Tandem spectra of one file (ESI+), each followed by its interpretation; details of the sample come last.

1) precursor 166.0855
20-100%: m/z 166.0853 [C9H12NO2+ precursor] / 120.0799 [C8H10N+ (CH2O2 lost)]
5-20%: m/z 121.0830
0-5%: m/z 149.0637 / 143.9947 / 103.0528
What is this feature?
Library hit: Phenylalanine; C9H11NO2; [M+H]+; NC(Cc1ccccc1)C(=O)O. Compound class: Carboxylic acids and derivatives. It comes off at 0.8 min.

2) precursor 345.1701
20-100%: m/z 328.1587 / 181.0522 / 163.0743 [C10H11O2+] / 137.0588 [C8H9O2+]
5-20%: m/z 343.1089 / 329.1542 / 327.1707 / 327.1487 / 326.0638 / 311.1380 / 310.1663 / 307.1882 / 296.1339 / 295.1338 [C19H19O3+ (CH6O2 lost)] / 277.1196 / 264.0988 [C14H16O5+•] / 255.0863 / 227.0660 / 200.0783 / 189.0801 / 182.0563 [C9H10O4+•] / 181.1233 [C11H17O2+] / 178.1015 / 175.0631 / 156.0898 / 145.0655 [C10H9O+] / 138.0682 [C8H10O2+•]
Identity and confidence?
Ion formula C20H25O5+; adduct and structure open. It comes off at 3.2 min.
Ranked candidates: 3,4-Divanillyltetrahydrofuran, COc1cc(CC2COCC2Cc2ccc(O)c(OC)c2)ccc1O as [M+H]+ 0.06; Secoisolariciresinol, COc1cc(CC(CO)C(CO)Cc2ccc(O)c(OC)c2)ccc1O as [M+H-H2O]+ 0.05; none of these 0.89

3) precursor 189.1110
20-100%: m/z 189.1114 [C9H17O4+ precursor] / 125.0960 [C8H13O+ (CH2O2 + H2O lost)] / 97.1020 [C7H13+ (C2H4O4 lost)]
5-20%: m/z 182.9535 / 171.1106 / 167.9859 / 153.0940
0-5%: m/z 172.1071 / 148.0899 / 146.0999
Which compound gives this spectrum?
Ion C9H17O4+, likely [M+H]+ of C9H16O4; structure open. It comes off at 3.3 min.
Ranked candidates for C9H16O4 [M+H]+: Azelaic acid, O=C(O)CCCCCCCC(=O)O 0.34; none of these 0.66

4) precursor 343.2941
20-100%: m/z 240.2320 [C15H30NO+]
5-20%: m/z 343.2932 [C19H39N2O3+ precursor] / 241.2370
Best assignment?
Ion formula C19H39N2O3+; adduct and structure open. Likely class: Carboxylic acids and derivatives. It comes off at 4.7 min.

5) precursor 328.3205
20-100%: m/z 311.3120 / 310.3108 [C20H40NO+ (H2O lost)] / 280.3008 [C19H38N+ (CH4O2 lost)]
5-20%: m/z 299.9507 / 292.2996 [C20H38N+ (2 H2O lost)] / 268.8167 / 229.0479 / 227.0821 / 213.0660 / 207.1316 / 175.1431 / 138.0637 / 109.0976
0-5%: m/z 312.3404 / 311.8823 / 264.0762
Best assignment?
Ion formula C20H42NO2+; adduct and structure open. It comes off at 6.0 min.
Ranked candidates for C20H41NO2 [M+H]+: N,N-Dimethylsphingosine, CCCCCCCCCCCCCC=CC(O)C(CO)N(C)C 0.17; NAE 18:0, CCCCCCCCCCCCCCCCCC(=O)NCCO 0.05; 2-(methylamino)nonadec-4-ene-1,3-diol, CCCCCCCCCCCCCCC=CC(O)C(CO)NC 0.04; none of these 0.74

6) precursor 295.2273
20-100%: m/z 278.2186 / 277.2150 [C18H29O2+ (H2O lost)] / 179.1435 [C12H19O+]
5-20%: m/z 295.2259 / 273.0161 / 259.2041 [C18H27O+ (2 H2O lost)] / 195.1340 / 180.1514 / 151.1092 / 121.1047 / 93.0680
0-5%: m/z 235.1670 / 221.1518 [C14H21O2+ (C4H10O lost)] / 185.1343 / 135.1176 [C10H15+]
Annotation?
Ion C18H31O3+, likely [M+H]+ of C18H30O3; structure open. It comes off at 6.1 min.

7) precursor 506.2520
20-100%: m/z 489.2311 / 370.1649 [C21H24NO5+] / 249.1130 [C14H17O4+] / 119.0505 / 106.0709 / 105.0698 [C8H9+]
5-20%: m/z 491.2657 / 491.2336 / 490.2253 [C29H32NO6+ (CH4 lost)] / 383.1566 / 369.1716 / 360.2557 / 293.1083 / 247.0923 / 203.1053 [C13H15O2+] / 176.1570
0-5%: m/z 503.3369 / 384.1628 / 233.1084 / 193.0808 / 178.1031 / 143.0900 / 111.0476
Annotation?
Ion formula C30H36NO6+; adduct and structure open. It comes off at 6.9 min.

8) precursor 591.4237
20-100%: m/z 412.3628 / 411.3623 [C29H47O+]
5-20%: m/z 591.4252 [C35H59O7+ precursor] / 429.3767
0-5%: m/z 589.4315
What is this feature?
Ion C35H59O7+, likely [M+H]+ of C35H58O7; structure open. It comes off at 7.2 min.
Ranked candidates for C35H58O7 [M+H]+: CCC(CCC(C)C1CCC2C3C(=O)C=C4CC(OC5OC(CO)C(O)C(O)C5O)CCC4(C)C3CCC12C)C(C)C 0.47; none of these 0.53

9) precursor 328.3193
20-100%: m/z 328.3207 [C20H42NO2+ precursor]
5-20%: m/z 311.2937 [C20H39O2+ (NH3 lost)]
0-5%: m/z 312.3045 / 310.3193 / 291.2802 / 285.2868 / 282.2766 / 169.1176 / 95.0856 [C7H11+]
Annotation?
Ion formula C20H42NO2+; adduct and structure open. It comes off at 7.4 min.

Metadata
Organism: Homo sapiens
Instrument: maXis
Preparation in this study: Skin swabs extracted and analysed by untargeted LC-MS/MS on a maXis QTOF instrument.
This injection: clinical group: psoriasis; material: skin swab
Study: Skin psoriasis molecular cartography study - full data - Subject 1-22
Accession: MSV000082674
